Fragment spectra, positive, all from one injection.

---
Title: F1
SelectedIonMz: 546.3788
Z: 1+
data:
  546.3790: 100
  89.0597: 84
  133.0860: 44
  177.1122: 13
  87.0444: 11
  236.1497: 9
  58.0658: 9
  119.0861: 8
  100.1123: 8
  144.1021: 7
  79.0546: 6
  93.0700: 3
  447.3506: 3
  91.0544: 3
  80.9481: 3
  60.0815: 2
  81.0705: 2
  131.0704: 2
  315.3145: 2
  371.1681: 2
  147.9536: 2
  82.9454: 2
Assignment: Fragments: 236.1497 C10H22NO5+, 87.0444 C4H7O2+, 58.0658 C3H8N+. LDGTS 22:6, C32H51NO6, [M+H]+; lyso-DGTS or lyso-DGTA betaine lipid by its class-specific fragments. Double-bond position and branching are not determined. It comes off at 4.3 min.

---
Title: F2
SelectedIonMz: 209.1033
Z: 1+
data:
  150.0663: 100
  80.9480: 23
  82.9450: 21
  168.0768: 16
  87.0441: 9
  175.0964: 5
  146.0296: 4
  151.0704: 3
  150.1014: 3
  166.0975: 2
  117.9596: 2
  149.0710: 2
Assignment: Ion formula C9H13N4O2+; adduct and structure open. This ion alone may not settle the call. It comes off at 6.9 min.

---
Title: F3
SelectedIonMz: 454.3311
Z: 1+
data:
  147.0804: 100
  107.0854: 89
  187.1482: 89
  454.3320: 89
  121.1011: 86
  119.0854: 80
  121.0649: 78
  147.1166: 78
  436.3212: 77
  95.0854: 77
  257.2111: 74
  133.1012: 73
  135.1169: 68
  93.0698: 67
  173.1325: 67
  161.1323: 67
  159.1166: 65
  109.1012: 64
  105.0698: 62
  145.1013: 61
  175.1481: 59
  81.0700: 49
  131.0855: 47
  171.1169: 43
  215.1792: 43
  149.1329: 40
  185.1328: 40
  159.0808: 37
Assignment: Ion formula C29H44NO3+; adduct and structure open. It comes off at 3.7 min.

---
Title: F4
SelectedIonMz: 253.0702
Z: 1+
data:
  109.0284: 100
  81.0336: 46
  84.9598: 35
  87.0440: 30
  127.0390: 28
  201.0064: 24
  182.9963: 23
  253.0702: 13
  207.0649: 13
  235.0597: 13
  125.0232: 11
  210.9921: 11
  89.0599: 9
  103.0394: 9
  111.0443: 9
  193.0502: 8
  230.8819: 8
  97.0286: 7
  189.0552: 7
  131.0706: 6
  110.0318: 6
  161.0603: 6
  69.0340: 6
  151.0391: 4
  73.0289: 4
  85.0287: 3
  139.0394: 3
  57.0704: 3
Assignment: Fragments: 127.0390 C6H7O3+, 109.0284 C6H5O2+, 87.0440 C4H7O2+, 81.0336 C5H5O+. Ion formula C12H13O6+; adduct and structure open. It comes off at 9.1 min.

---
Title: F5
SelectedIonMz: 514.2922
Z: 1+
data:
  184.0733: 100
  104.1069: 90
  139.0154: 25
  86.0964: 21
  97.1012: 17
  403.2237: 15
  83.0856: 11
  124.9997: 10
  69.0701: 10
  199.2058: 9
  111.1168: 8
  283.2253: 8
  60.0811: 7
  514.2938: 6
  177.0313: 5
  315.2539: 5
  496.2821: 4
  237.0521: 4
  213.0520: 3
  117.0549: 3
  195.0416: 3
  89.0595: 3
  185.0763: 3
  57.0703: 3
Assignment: Level 3: LPC 18:5 | C26H44NO7P | [M+H]+. The chain is known only by its carbons and double bonds. It comes off at 3.7 min.

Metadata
Source given for the study: environmental samples
Mass spectrometer: Q Exactive
Preparation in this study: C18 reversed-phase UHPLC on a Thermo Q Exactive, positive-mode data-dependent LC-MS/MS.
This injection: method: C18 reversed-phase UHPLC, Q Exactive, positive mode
Title: EMP 500 Metabolomics
Repository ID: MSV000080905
